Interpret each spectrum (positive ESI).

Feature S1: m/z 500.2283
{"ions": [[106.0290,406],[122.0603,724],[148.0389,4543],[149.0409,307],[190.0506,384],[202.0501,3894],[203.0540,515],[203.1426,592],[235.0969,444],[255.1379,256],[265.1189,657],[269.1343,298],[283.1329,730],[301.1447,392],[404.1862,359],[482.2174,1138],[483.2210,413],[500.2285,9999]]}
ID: Likely formula C27H33NO8 ([M+H]+, ion C27H34NO8+). It comes off at 3.0 min.
Ranked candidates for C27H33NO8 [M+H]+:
1,11-dideacetyl pyripyropene A, CC(=O)OC1CC2C(C)(CO)C(O)CCC2(C)C2C(O)c3c(cc(-c4cccnc4)oc3=O)OC12C 0.10
COC1OCC2(C)C(CCC3(C)C2CC(O)C2(C)Oc4cc(-c5cccnc5)oc(=O)c4C(O)C32)O1 0.06
CC(=O)OCC1(C)C(O)CCC2(C)C1CC(O)C1(C)Oc3cc(-c4cccnc4)oc(=O)c3C(O)C21 (in silico) 0.06
something else 0.78
Fragment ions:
106.0290 C6H4NO+
122.0603 C7H8NO+
148.0389 C8H6NO2+
190.0506 C10H8NO3+
202.0501 C11H8NO3+
203.1426 C14H19O+
235.0969 C13H15O4+
255.1379 C17H19O2+
269.1343 C21H17+
283.1329 C18H19O3+
301.1447 C18H21O4+ (loss of C9H13NO4)
404.1862 C25H26NO4+ (loss of C2H8O4)
482.2174 C27H32NO7+ (loss of H2O)
500.2285 C27H34NO8+ precursor

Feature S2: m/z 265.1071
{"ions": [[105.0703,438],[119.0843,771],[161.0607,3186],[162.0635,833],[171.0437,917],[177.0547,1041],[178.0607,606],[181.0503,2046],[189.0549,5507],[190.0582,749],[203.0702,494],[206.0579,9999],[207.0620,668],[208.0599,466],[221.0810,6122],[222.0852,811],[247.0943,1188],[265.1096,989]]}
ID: Composition C14H17O5+; not identified further. It comes off at 3.1 min.
Fragment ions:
105.0703 C8H9+ (loss of C6H8O5)
119.0843 C9H11+ (loss of C5H6O5)
161.0607 C10H9O2+ (loss of C4H8O3)
171.0437 C11H7O2+ (loss of C3H10O3)
177.0547 C10H9O3+ (loss of C4H8O2)
181.0503 C9H9O4+ (loss of C5H8O)
189.0549 C11H9O3+ (loss of C3H8O2)
203.0702 C12H11O3+ (loss of C2H6O2)
221.0810 C12H13O4+ (loss of C2H4O)
265.1096 C14H17O5+ precursor

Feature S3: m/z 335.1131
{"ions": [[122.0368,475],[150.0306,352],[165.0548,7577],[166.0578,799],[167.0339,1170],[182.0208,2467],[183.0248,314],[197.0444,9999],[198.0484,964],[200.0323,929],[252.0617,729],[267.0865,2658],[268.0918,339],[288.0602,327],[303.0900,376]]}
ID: Composition C17H19O7+; not identified further. It comes off at 3.1 min.
Fragment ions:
165.0548 C9H9O3+ (loss of C8H10O4)
167.0339 C8H7O4+ (loss of C9H12O3)
197.0444 C9H9O5+ (loss of C8H10O2)
267.0865 C13H15O6+ (loss of C4H4O)

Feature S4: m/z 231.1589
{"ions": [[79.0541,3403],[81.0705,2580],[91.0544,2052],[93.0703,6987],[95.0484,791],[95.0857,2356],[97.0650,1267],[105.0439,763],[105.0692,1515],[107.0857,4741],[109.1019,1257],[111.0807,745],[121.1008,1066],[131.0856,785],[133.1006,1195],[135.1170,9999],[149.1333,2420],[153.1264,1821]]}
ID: Likely formula C12H22O4 ([M+H]+, ion C12H23O4+). It comes off at 3.5 min.
Fragment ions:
79.0541 C6H7+ (loss of C6H16O4)
81.0705 C6H9+ (loss of C6H14O4)
91.0544 C7H7+ (loss of C5H16O4)
93.0703 C7H9+ (loss of C5H14O4)
95.0484 C6H7O+ (loss of C6H16O3)
95.0857 C7H11+ (loss of C5H12O4)
97.0650 C6H9O+ (loss of C6H14O3)
105.0692 C8H9+ (loss of C4H14O4)
107.0857 C8H11+ (loss of C4H12O4)
109.1019 C8H13+ (loss of C4H10O4)
111.0807 C7H11O+ (loss of C5H12O3)
121.1008 C9H13+ (loss of C3H10O4)
131.0856 C10H11+ (loss of C2H12O4)
133.1006 C10H13+ (loss of C2H10O4)
135.1170 C10H15+ (loss of C2H8O4)
149.1333 C11H17+ (loss of CH6O4)
153.1264 C10H17O+ (loss of C2H6O3)

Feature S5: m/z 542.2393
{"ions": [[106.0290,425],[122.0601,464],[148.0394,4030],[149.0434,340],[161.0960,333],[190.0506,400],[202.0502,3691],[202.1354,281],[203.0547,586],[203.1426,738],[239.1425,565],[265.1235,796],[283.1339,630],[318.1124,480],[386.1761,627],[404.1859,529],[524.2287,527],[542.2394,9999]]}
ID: Level 3: C29H35NO9 | [M+H]+ | 7-deacetylpyripyropene A or isomer | CC(=O)OCC1(C)C(OC(C)=O)CCC2(C)C1CC(O)C1(C)Oc3cc(-c4cccnc4)oc(=O)c3C(O)C21. It comes off at 3.6 min.
Fragment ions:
106.0290 C6H4NO+
122.0601 C7H8NO+
148.0394 C8H6NO2+
161.0960 C11H13O+
190.0506 C10H8NO3+
202.0502 C11H8NO3+
203.1426 C14H19O+
239.1425 C17H19O+
265.1235 C18H17O2+
283.1339 C18H19O3+
318.1124 C20H16NO3+
404.1859 C25H26NO4+ (loss of C4H10O5)
524.2287 C29H34NO8+ (loss of H2O)
542.2394 C29H36NO9+ precursor

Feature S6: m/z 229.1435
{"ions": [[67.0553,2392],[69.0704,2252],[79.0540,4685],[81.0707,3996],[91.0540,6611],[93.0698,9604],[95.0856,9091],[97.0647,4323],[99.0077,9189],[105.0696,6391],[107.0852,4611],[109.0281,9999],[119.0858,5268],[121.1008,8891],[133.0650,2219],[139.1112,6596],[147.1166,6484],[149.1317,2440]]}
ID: Composition C12H21O4+; not identified further. It comes off at 3.7 min.
Fragment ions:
67.0553 C5H7+ (loss of C7H14O4)
69.0704 C5H9+ (loss of C7H12O4)
79.0540 C6H7+ (loss of C6H14O4)
81.0707 C6H9+ (loss of C6H12O4)
91.0540 C7H7+ (loss of C5H14O4)
93.0698 C7H9+ (loss of C5H12O4)
95.0856 C7H11+ (loss of C5H10O4)
97.0647 C6H9O+ (loss of C6H12O3)
99.0077 C4H3O3+ (loss of C8H18O)
105.0696 C8H9+ (loss of C4H12O4)
107.0852 C8H11+ (loss of C4H10O4)
109.0281 C6H5O2+ (loss of C6H16O2)
119.0858 C9H11+ (loss of C3H10O4)
121.1008 C9H13+ (loss of C3H8O4)
133.0650 C9H9O+ (loss of C3H12O3)
139.1112 C9H15O+ (loss of C3H6O3)
147.1166 C11H15+ (loss of CH6O4)
149.1317 C11H17+ (loss of CH4O4)

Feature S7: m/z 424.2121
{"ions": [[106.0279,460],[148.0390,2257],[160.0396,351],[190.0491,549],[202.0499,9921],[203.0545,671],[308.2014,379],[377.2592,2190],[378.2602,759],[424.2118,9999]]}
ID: Likely formula C25H29NO5 ([M+H]+, ion C25H30NO5+). It comes off at 3.9 min.
Fragment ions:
106.0279 C6H4NO+
148.0390 C8H6NO2+
190.0491 C10H8NO3+
202.0499 C11H8NO3+
424.2118 C25H30NO5+ precursor

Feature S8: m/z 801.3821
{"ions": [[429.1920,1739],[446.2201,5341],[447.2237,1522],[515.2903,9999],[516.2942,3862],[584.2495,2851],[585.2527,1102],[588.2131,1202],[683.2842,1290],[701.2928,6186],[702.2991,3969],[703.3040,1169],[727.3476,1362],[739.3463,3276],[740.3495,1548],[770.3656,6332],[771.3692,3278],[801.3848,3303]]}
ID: Unassigned. It comes off at 4.3 min.

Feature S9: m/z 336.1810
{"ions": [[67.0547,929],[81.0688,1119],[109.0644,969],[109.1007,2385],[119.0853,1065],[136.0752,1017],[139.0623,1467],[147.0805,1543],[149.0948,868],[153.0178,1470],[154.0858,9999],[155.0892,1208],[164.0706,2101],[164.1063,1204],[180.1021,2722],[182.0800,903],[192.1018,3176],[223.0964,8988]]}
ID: Likely formula C18H25NO5 ([M+H]+, ion C18H26NO5+). It comes off at 4.3 min.
Ranked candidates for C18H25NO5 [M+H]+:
COc1ccc(OC)c(NC(=O)C2CCC(C)(C(=O)O)C2(C)C)c1 0.39
something else 0.61
Fragment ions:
67.0547 C5H7+
81.0688 C6H9+
109.0644 C7H9O+
109.1007 C8H13+
119.0853 C9H11+
136.0752 C8H10NO+
147.0805 C10H11O+ (loss of C8H15NO4)
153.0178 C7H5O4+ (loss of C11H21NO)
154.0858 C8H12NO2+ (loss of C10H14O3)
164.0706 C9H10NO2+ (loss of C9H16O3)
164.1063 C10H14NO+ (loss of C8H12O4)
180.1021 C10H14NO2+ (loss of C8H12O3)
182.0800 C9H12NO3+ (loss of C9H14O2)
192.1018 C11H14NO2+ (loss of C7H12O3)
223.0964 C12H15O4+ (loss of C6H11NO)

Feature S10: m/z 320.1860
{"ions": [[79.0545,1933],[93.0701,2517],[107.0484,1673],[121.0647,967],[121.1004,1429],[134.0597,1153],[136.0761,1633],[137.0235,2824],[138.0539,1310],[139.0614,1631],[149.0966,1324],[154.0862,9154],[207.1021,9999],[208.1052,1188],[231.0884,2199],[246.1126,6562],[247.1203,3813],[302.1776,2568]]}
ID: Composition C18H26NO4+; not identified further. It comes off at 4.5 min.
Fragment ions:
79.0545 C6H7+
93.0701 C7H9+
107.0484 C7H7O+
121.0647 C8H9O+ (loss of C10H17NO3)
121.1004 C9H13+ (loss of C9H13NO4)
134.0597 C8H8NO+ (loss of C10H18O3)
136.0761 C8H10NO+ (loss of C10H16O3)
137.0235 C7H5O3+ (loss of C11H21NO)
138.0539 C7H8NO2+ (loss of C11H18O2)
149.0966 C10H13O+ (loss of C8H13NO3)
154.0862 C8H12NO2+ (loss of C10H14O2)
207.1021 C12H15O3+ (loss of C6H11NO)
246.1126 C14H16NO3+ (loss of C4H10O)
302.1776 C18H24NO3+ (loss of H2O)

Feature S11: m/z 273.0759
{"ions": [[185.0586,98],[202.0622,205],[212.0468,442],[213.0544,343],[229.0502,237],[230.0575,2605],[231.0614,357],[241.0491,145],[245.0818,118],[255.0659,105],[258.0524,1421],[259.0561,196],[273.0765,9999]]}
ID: Putatively Griseoxanthone C (C15H12O5, [M+H]+): COc1cc(O)c2c(=O)c3c(C)cc(O)cc3oc2c1. It comes off at 4.6 min.
Fragment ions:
185.0586 C12H9O2+ (loss of C3H4O3)
213.0544 C13H9O3+ (loss of C2H4O2)
229.0502 C13H9O4+ (loss of C2H4O)
241.0491 C14H9O4+ (loss of CH4O)
273.0765 C15H13O5+ precursor

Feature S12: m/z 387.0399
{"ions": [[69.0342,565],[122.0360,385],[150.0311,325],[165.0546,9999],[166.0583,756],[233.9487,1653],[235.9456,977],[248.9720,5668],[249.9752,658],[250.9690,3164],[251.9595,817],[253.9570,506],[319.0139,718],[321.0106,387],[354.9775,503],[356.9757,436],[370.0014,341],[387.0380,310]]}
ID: Likely formula C17H16Cl2O6 ([M+H]+, ion C17H17Cl2O6+). It comes off at 4.7 min.
Ranked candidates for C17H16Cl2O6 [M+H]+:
Griseophenone I, COc1cc(O)cc(C)c1C(=O)c1c(O)c(Cl)c(OC)c(Cl)c1OC 0.45
5-chlorogriseofulvin, COC1=CC(=O)CC(C)C12Oc1c(Cl)c(OC)c(Cl)c(OC)c1C2=O 0.08
something else 0.47
Fragment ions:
69.0342 C4H5O+
165.0546 C9H9O3+
248.9720 C9H7Cl2O4+ (loss of C8H10O2)
319.0139 C13H13Cl2O5+ (loss of C4H4O)
387.0380 C17H17Cl2O6+ precursor

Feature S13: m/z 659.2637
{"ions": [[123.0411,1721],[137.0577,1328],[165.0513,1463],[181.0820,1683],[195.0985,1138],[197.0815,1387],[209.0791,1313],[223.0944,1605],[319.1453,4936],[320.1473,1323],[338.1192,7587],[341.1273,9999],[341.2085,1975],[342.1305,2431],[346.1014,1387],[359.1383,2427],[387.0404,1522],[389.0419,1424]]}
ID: Likely formula C20H18N2O2 ([2M+Na]+, ion C40H36N4NaO4+). Another ion of the same compound would help confirm this. It comes off at 4.7 min.
Fragment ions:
137.0577 C6H10NaO2+
195.0985 C9H16NaO3+
338.1192 C23H16NO2+

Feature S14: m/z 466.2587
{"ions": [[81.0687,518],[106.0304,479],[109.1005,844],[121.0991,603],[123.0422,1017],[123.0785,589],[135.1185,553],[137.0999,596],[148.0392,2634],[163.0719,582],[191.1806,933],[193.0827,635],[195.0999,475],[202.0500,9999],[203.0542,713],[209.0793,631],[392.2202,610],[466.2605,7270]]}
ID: Likely formula C28H35NO5 ([M+H]+, ion C28H36NO5+). It comes off at 5.3 min.
Ranked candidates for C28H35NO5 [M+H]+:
Pyripyropene F, CCC(=O)OC1CCC2(C)C3Cc4c(cc(-c5cccnc5)oc4=O)OC3(C)CCC2C1(C)C 0.49
CCC1(C)C(OC(C)=O)CCC2(C)C3Cc4c(cc(-c5cccnc5)oc4=O)OC3(C)CCC12 0.10
something else 0.41
Fragment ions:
81.0687 C6H9+
109.1005 C8H13+
148.0392 C8H6NO2+
191.1806 C14H23+
202.0500 C11H8NO3+
209.0793 C11H13O4+
392.2202 C25H30NO3+ (loss of C3H6O2)
466.2605 C28H36NO5+ precursor

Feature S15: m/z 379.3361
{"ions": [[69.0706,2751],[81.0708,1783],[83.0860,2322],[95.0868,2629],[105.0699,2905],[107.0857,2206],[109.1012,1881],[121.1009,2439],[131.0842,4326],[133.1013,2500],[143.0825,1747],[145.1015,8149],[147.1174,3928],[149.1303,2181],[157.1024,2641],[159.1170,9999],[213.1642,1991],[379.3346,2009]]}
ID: Composition C28H43+; not identified further. It comes off at 5.6 min.
Fragment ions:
69.0706 C5H9+
81.0708 C6H9+
83.0860 C6H11+
95.0868 C7H11+
105.0699 C8H9+
107.0857 C8H11+
109.1012 C8H13+
121.1009 C9H13+
133.1013 C10H13+
145.1015 C11H13+
147.1174 C11H15+
157.1024 C12H13+
159.1170 C12H15+
213.1642 C16H21+ (loss of C12H22)
379.3346 C28H43+ precursor

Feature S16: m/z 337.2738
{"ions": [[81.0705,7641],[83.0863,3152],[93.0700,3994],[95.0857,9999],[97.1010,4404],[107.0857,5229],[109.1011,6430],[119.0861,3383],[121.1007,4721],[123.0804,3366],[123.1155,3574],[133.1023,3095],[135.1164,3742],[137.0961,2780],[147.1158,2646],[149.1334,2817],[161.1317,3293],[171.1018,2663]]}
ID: Level 3: related to FA 20:2, with +CO (+27.9949 Da). So [M+H]+ of C21H36O3. The formula is firmer than the structure. It comes off at 5.9 min.
Fragment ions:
81.0705 C6H9+
83.0863 C6H11+
93.0700 C7H9+
95.0857 C7H11+
97.1010 C7H13+
107.0857 C8H11+
109.1011 C8H13+
119.0861 C9H11+
121.1007 C9H13+
123.0804 C8H11O+
133.1023 C10H13+
135.1164 C10H15+
137.0961 C9H13O+
147.1158 C11H15+ (loss of C10H22O3)
149.1334 C11H17+ (loss of C10H20O3)
161.1317 C12H17+ (loss of C9H20O3)

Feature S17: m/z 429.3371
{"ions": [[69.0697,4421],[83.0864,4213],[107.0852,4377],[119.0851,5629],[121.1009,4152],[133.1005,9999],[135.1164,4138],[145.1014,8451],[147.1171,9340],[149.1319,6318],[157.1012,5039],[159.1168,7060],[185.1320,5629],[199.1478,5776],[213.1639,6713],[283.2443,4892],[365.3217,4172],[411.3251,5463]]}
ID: Likely formula C28H44O3 ([M+H]+, ion C28H45O3+). It comes off at 6.1 min.
Fragment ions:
69.0697 C5H9+
83.0864 C6H11+
107.0852 C8H11+
119.0851 C9H11+
121.1009 C9H13+
133.1005 C10H13+
135.1164 C10H15+
145.1014 C11H13+
147.1171 C11H15+
149.1319 C11H17+
157.1012 C12H13+
159.1168 C12H15+
185.1320 C14H17+
199.1478 C15H19+
213.1639 C16H21+
283.2443 C21H31+ (loss of C7H14O3)
365.3217 C27H41+ (loss of CH2O2 + H2O)
411.3251 C28H43O2+ (loss of H2O)

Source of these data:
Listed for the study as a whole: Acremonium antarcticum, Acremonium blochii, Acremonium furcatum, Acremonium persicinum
MS platform: impact HD
Preparation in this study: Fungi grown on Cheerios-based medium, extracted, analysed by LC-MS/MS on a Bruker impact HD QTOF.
Sample metadata: medium: Cheerios-based medium; method: LC-MS/MS, Bruker impact HD
Title: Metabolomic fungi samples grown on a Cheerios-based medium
